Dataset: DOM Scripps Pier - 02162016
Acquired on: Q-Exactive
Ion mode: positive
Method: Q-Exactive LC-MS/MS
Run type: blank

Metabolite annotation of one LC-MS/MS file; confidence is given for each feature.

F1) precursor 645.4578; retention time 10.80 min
strong (>30%): 87.0443 [C4H7O2+] 89.0599 131.0705 [C6H11O3+] 133.0861 233.1903 [C16H25O+] 277.2161 [C18H29O2+]
medium (5-30%): 121.0650 [C8H9O+] 135.0806 [C9H11O+] 147.0806 [C10H11O+] 149.0964 [C10H13O+] 161.0962 [C11H13O+] 165.0914 [C10H13O2+] 175.0970 [C8H15O4+] 177.1122
Composition C35H65O10+; not identified further. Another ion of the same compound would help confirm this.

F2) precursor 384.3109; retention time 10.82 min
strong (>30%): 121.0650 [C8H9O+] 179.1069 [C11H15O2+] 255.1592 [C14H23O4+]
medium (5-30%): 93.0700 [C7H9+] 101.0599 [C5H9O2+] 117.0548 [C5H9O3+] 119.0493 [C8H7O+] 135.0806 [C9H11O+] 161.0964 [C11H13O+] 227.1283 [C12H19O4+] 233.1904 237.1491 291.2317 [C19H31O2+ loss of C3H11NO2]
weak (<5%): 165.0912 [C10H13O2+]
Composition C22H42NO4+; not identified further.

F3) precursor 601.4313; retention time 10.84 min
strong (>30%): 87.0443 [C4H7O2+] 89.0599 121.0649 [C8H9O+] 131.0705 [C6H11O3+] 133.0861 233.1903 [C16H25O+] 277.2161 [C18H29O2+]
medium (5-30%): 147.0806 [C10H11O+] 149.0965 [C10H13O+] 161.0964 [C11H13O+] 163.1120 [C11H15O+] 207.1381 [C13H19O2+] 269.1747 [C15H25O4+] 321.2421 [C20H33O3+]
Composition C33H61O9+; not identified further. Another ion of the same compound would help confirm this.

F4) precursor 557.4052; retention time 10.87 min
strong (>30%): 87.0443 [C4H7O2+] 89.0599 121.0650 [C8H9O+] 225.1489 [C13H21O3+] 233.1902 [C16H25O+] 277.2160 [C18H29O2+]
medium (5-30%): 133.0861 147.0807 [C10H11O+] 149.0963 [C10H13O+] 161.0965 [C11H13O+] 163.1120 [C11H15O+] 165.0911 [C10H13O2+] 205.1227 [C13H17O2+] 311.1850 [C17H27O5+]
Composition C31H57O8+; not identified further. Another ion of the same compound would help confirm this.

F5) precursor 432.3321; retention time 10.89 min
strong (>30%): 119.0857 [C9H11+] 135.0806 [C9H11O+]
medium (5-30%): 81.0700 [C6H9+] 83.0858 [C6H11+] 95.0856 [C7H11+] 97.1015 [C7H13+] 107.0857 [C8H11+] 109.1013 [C8H13+] 123.1170 [C9H15+] 137.0962 [C9H13O+] 160.9734 175.1484 [C13H19+] 193.1590 [C13H21O+] 228.1960 [C13H26NO2+]
Composition C23H46NO6+; not identified further.

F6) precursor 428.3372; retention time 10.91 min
strong (>30%): 121.0649 [C8H9O+] 165.0913 [C10H13O2+] 271.1541 [C14H23O5+]
medium (5-30%): 81.0701 [C6H9+] 89.0599 95.0857 [C7H11+] 107.0856 [C8H11+] 133.0861 135.1169 [C10H15+] 175.1484 [C13H19+] 193.1588 [C13H21O+] 277.2162 299.1854 [C16H27O5+] 319.3003 [C22H39O+]
Likely formula C24H42O5 ([M+NH4]+, ion C24H46NO5+).

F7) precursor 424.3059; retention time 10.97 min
strong (>30%): 149.0236 [C8H5O3+]
medium (5-30%): 111.1170 [C8H15+] 154.1228 [C9H16NO+] 167.0343 [C8H7O4+] 200.1648 [C11H22NO2+] 346.2741 [C22H36NO2+ loss of C2H6O3]
weak (<5%): 89.0599 109.1014 [C8H13+] 129.1276 [C8H17O+] 392.3157
Likely formula C24H38O5 ([M+NH4]+, ion C24H42NO5+).

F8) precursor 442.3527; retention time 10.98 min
strong (>30%): 117.0548 [C5H9O3+] 161.0964 [C11H13O+] 179.1069 [C11H15O2+] 291.2317
medium (5-30%): 85.1014 [C6H13+] 101.0599 [C5H9O2+] 119.0493 [C8H7O+] 121.0650 [C8H9O+] 135.0805 [C9H11O+] 165.0912 [C10H13O2+] 233.1903 [C16H25O+] 299.1482 313.2003 [C17H29O5+] 425.3271 [C25H45O5+ loss of NH3]
C25H48NO5+ fits the precursor and fragments; [M+NH4]+ of C25H44O5. Structure not assigned.

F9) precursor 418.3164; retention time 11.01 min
strong (>30%): 125.0963 [C8H13O+] 217.1439 [C11H21O4+]
medium (5-30%): 83.0858 [C6H11+] 93.0701 [C7H9+] 97.1014 [C7H13+] 107.0857 [C8H11+] 135.0806 [C9H11O+] 139.1119 [C9H15O+] 153.0912 [C9H13O2+] 171.1019 [C9H15O3+] 171.1382 [C10H19O2+] 189.1123 [C9H17O4+] 231.1593 [C12H23O4+] 373.2591 [C20H37O6+ loss of C2H7N]
Composition C22H44NO6+; not identified further.

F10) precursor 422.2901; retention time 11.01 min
strong (>30%): 109.1013 [C8H13+] 127.1118 [C8H15O+] 149.0235 [C8H5O3+]
Ion formula probably C24H40NO5+.

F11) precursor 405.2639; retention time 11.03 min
strong (>30%): 109.1013 [C8H13+] 127.1119 [C8H15O+] 149.0236 [C8H5O3+]
weak (<5%): 83.0858 [C6H11+] 113.0962 [C7H13O+]
Likely formula C24H36O5 ([M+H]+, ion C24H37O5+).

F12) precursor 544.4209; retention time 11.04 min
strong (>30%): 277.2161 [C18H29O2+]
medium (5-30%): 101.0599 [C5H9O2+] 119.0493 [C8H7O+] 121.0649 [C8H9O+] 147.0806 [C10H11O+] 149.0963 [C10H13O+] 161.0963 [C11H13O+] 165.0912 [C10H13O2+] 177.1276 [C12H17O+] 205.1226 [C13H17O2+] 223.1332 [C13H19O3+] 233.1904 [C16H25O+] 281.1745 [C16H25O4+] 527.3949 [C30H55O7+ loss of NH3]
Composition C30H58NO7+; not identified further.

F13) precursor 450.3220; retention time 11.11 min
strong (>30%): 83.0858 [C6H11+] 95.0858 [C7H11+] 109.1015 [C8H13+] 125.0965 [C8H13O+] 127.1120 [C8H15O+] 137.0965 [C9H13O+] 149.0237 [C8H5O3+] 155.1072 [C9H15O2+] 173.1176 [C9H17O3+] 200.1647 [C11H22NO2+] 215.1648 [C12H23O3+]
medium (5-30%): 119.0860 [C9H11+] 187.1330 [C10H19O3+] 214.1807 [C12H24NO2+]
Composition C26H44NO5+; not identified further.

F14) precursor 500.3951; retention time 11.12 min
strong (>30%): 95.0854 [C7H11+] 109.1013 [C8H13+] 121.0653 [C8H9O+] 161.0966 [C11H13O+] 179.1070 [C11H15O2+] 291.2322 315.1795 [C16H27O6+]
medium (5-30%): 81.0702 [C6H9+] 83.0859 [C6H11+] 89.0599 121.1013 [C9H13+] 165.0918 [C10H13O2+] 233.1903 [C16H25O+] 265.2167 [C17H29O2+]
Composition C28H54NO6+; not identified further.

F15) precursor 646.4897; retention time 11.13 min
strong (>30%): 87.0443 [C4H7O2+] 89.0599 121.0650 [C8H9O+] 133.0861 161.0964 [C11H13O+] 181.1226 [C11H17O2+] 233.1905 [C16H25O+] 249.1488 [C15H21O3+] 267.1592 [C15H23O4+] 277.2162 [C18H29O2+]
medium (5-30%): 101.0599 [C5H9O2+] 163.1120 [C11H15O+] 321.2426 [C20H33O3+] 325.2012 [C18H29O5+]
Likely formula C35H64O9 ([M+NH4]+, ion C35H68NO9+).

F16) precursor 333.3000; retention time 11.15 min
strong (>30%): 89.0600 151.0970 [C6H15O4+]
medium (5-30%): 85.1014 [C6H13+] 95.0859 [C7H11+] 107.0705 [C4H11O3+] 133.0863
Composition C19H41O4+; not identified further.

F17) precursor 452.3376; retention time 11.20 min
strong (>30%): 149.0237 [C8H5O3+]
medium (5-30%): 83.0858 [C6H11+] 85.1014 [C6H13+] 89.0599 125.1328 [C9H17+] 133.0862 167.0341 [C8H7O4+] 179.1069 [C11H15O2+] 293.1742 [C17H25O4+] 447.3466
weak (<5%): 109.1012 [C8H13+] 151.1115 [C10H15O+] 217.1591 [C15H21O+] 235.1702 [C15H23O2+]
Likely formula C26H42O5 ([M+NH4]+, ion C26H46NO5+).

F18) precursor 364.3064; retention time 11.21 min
strong (>30%): 89.0599 117.0548 [C5H9O3+] 151.0968 [C6H15O4+]
medium (5-30%): 85.1019 [C6H13+] 147.1027 [C7H15O3+] 165.1126 [C7H17O4+] 179.0915 [C7H15O5+] 347.2798 [C19H39O5+ loss of NH3]
weak (<5%): 87.0445 [C4H7O2+] 319.2836 [C18H39O4+ loss of CH3NO]
Likely formula C19H38O5 ([M+NH4]+, ion C19H42NO5+). Likely class: Carboxylic acids and derivatives.
Ranked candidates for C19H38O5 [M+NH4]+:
2-[2-(2-dodecoxyethoxy)ethoxy]ethyl formate, CCCCCCCCCCCCOCCOCCOCCOC=O: 48%
other: 52%

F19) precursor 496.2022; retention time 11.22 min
strong (>30%): 89.0599 [C4H9O2+] 133.0861 [C6H13O3+] 283.1750 [C12H27O7+] 496.2023 [precursor]
medium (5-30%): 177.1126 [C8H17O4+] 195.1225 [C8H19O5+] 450.1599 [C18H28NO12+ loss of C2H6O] 478.1920 [C20H32NO12+ loss of H2O]
weak (<5%): 109.1012 [C8H13+] 432.1503 [C18H26NO11+ loss of C2H8O2] 468.1686
Precursor ion composition C20H34NO13+; no structure assigned.

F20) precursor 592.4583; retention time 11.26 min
strong (>30%): 210.1856 [C13H24NO+] 277.2162 [C18H29O2+]
medium (5-30%): 87.0443 [C4H7O2+] 89.0599 121.0650 [C8H9O+] 133.0862 147.0806 [C10H11O+] 165.0914 [C10H13O2+] 233.1903 [C16H25O+] 271.1539 [C14H23O5+] 480.3318 [C27H46NO6+] 592.4558 [precursor]
weak (<5%): 135.0806 [C9H11O+] 167.1072 [C10H15O2+]
Ion formula probably C35H62NO6+.

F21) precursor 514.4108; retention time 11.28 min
strong (>30%): 247.2059 [C17H27O+]
medium (5-30%): 135.0807 [C9H11O+] 193.1225 [C12H17O2+] 305.2473 497.3845 [C29H53O6+ loss of NH3]
Likely formula C29H52O6 ([M+NH4]+, ion C29H56NO6+).

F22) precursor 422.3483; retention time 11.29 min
strong (>30%): 89.0599 117.0548 [C5H9O3+] 133.0861 195.1230 [C8H19O5+]
medium (5-30%): 85.1013 [C6H13+] 87.0442 [C4H7O2+] 107.0704 [C4H11O3+] 151.0966 [C6H15O4+] 163.0969 [C7H15O4+] 177.1123 205.1073 [C9H17O5+] 223.1180 [C9H19O6+] 377.3257 [C21H45O5+ loss of CH3NO]
Likely formula C22H44O6 ([M+NH4]+, ion C22H48NO6+).

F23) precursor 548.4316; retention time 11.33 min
strong (>30%): 210.1856 [C13H24NO+] 233.1904 [C16H25O+]
medium (5-30%): 121.0650 [C8H9O+] 147.0807 [C10H11O+] 277.2160 [C18H29O2+] 436.3064 [C25H42NO5+]
weak (<5%): 321.2431 [C20H33O3+]
Ion formula probably C33H58NO5+.

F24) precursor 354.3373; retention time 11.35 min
strong (>30%): 81.0702 [C6H9+] 83.0858 [C6H11+] 95.0857 [C7H11+] 97.1013 [C7H13+] 109.1014 [C8H13+] 111.1169 [C8H15+] 121.1012 [C9H13+] 123.1168 [C9H15+] 135.1170 [C10H15+] 301.2888 [C22H37+ loss of 2 H2O + NH3] 319.2998 [C22H39O+ loss of H2O + NH3] 336.3268 [C22H42NO+ loss of H2O]
medium (5-30%): 133.1010 [C10H13+] 147.1171 [C11H15+]
Composition C22H44NO2+; not identified further.

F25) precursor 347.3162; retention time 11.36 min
strong (>30%): 89.0599 151.0968 [C6H15O4+]
medium (5-30%): 85.1014 [C6H13+] 133.0862
Composition C20H43O4+; not identified further.

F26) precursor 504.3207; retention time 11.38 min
strong (>30%): 89.0599 [C4H9O2+] 133.0861 [C6H13O3+] 210.1856 [C13H24NO+] 277.2161 [C18H29O2+] 407.3373 [C22H47O6+ loss of H3NO3S]
medium (5-30%): 85.1014 [C6H13+] 121.0649 [C8H9O+] 147.0807 [C10H11O+] 165.0913 [C10H13O2+] 177.1124 [C8H17O4+] 233.1903 [C16H25O+] 239.1492 [C10H23O6+] 257.2474 [C16H33O2+]
weak (<5%): 97.1014 [C7H13+]
Composition C22H50NO9S+; not identified further.

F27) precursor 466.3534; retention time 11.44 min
strong (>30%): 125.0963 [C8H13O+] 217.1437 [C11H21O4+] 243.1594 [C13H23O4+] 291.1593
medium (5-30%): 83.0857 [C6H11+] 85.1016 [C6H13+] 89.0599 97.1014 [C7H13+] 107.0857 [C8H11+] 133.0860 135.0808 [C9H11O+] 149.0236 [C8H5O3+] 153.0913 [C9H13O2+] 337.1989
Likely formula C27H44O5 ([M+NH4]+, ion C27H48NO5+).
Ranked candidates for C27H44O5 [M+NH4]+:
CCOC(=O)CCCCCCCC(=O)OCCOc1ccc(C(C)(C)CC(C)(C)C)cc1 (in silico): 10%
other: 90%

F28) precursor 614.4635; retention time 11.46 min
strong (>30%): 89.0599 109.1014 [C8H13+] 137.0963 [C9H13O+] 200.1648 [C11H22NO2+] 215.1647 [C12H23O3+] 277.2162 [C18H29O2+] 407.2436
medium (5-30%): 87.0443 [C4H7O2+] 119.0858 [C9H11+] 133.0861 183.1384 [C11H19O2+] 201.1488 [C11H21O3+] 233.1907 [C16H25O+] 301.1796 [C19H25O3+]
Composition C34H64NO8+; not identified further.

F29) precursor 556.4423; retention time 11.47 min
strong (>30%): 89.0599 [C4H9O2+] 133.0861 [C6H13O3+]
medium (5-30%): 85.1015 [C6H13+] 87.0442 [C4H7O2+] 97.1015 [C7H13+] 117.0912 [C6H13O2+] 177.1125 [C8H17O4+] 257.2478 [C16H33O2+] 371.2276 [C16H35O9+] 539.4161 [C28H59O9+ loss of NH3]
weak (<5%): 111.1168 [C8H15+] 301.2739 [C18H37O3+]
Composition C28H62NO9+; not identified further.

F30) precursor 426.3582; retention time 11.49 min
strong (>30%): 226.2169 [C14H28NO+] 244.1910 [C13H26NO3+]
medium (5-30%): 198.1491 [C11H20NO2+] 227.2010 [C14H27O2+] 426.3585 [precursor]
Composition C25H48NO4+; not identified further.

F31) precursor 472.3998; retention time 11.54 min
strong (>30%): 85.0649 [C5H9O+] 109.1015 [C8H13+] 149.1327 [C11H17+] 155.1072 [C9H15O2+] 173.1177 [C9H17O3+] 201.1488 [C11H21O3+] 205.1954 [C15H25+] 223.2061 [C15H27O+]
medium (5-30%): 81.0702 [C6H9+] 83.0857 [C6H11+] 95.0855 [C7H11+] 107.0858 [C8H11+] 123.1167 [C9H15+] 137.0964 [C9H13O+]
Ion formula probably C27H54NO5+.

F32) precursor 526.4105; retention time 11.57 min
strong (>30%): 137.0962 [C9H13O+] 215.1646 [C12H23O3+] 277.2160 [C18H29O2+]
medium (5-30%): 95.0856 [C7H11+] 109.1013 [C8H13+] 119.0856 [C9H11+] 121.0649 [C8H9O+] 147.0806 [C10H11O+] 165.0912 [C10H13O2+] 183.1381 [C11H19O2+] 200.1646 [C11H22NO2+] 201.1486 [C11H21O3+] 233.1902 [C16H25O+] 319.1904
Ion formula probably C30H56NO6+.

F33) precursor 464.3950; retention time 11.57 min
strong (>30%): 89.0599 109.1014 [C8H13+] 137.0962 [C9H13O+] 215.1650 [C12H23O3+] 215.2006 [C13H27O2+]
medium (5-30%): 85.1014 [C6H13+] 95.0856 [C7H11+] 119.0856 [C9H11+] 139.1119 [C9H15O+] 173.1177 [C9H17O3+] 183.1381 [C11H19O2+] 185.1535 [C11H21O2+] 200.1647 [C11H22NO2+] 201.1487 [C11H21O3+]
Composition C25H54NO6+; not identified further.
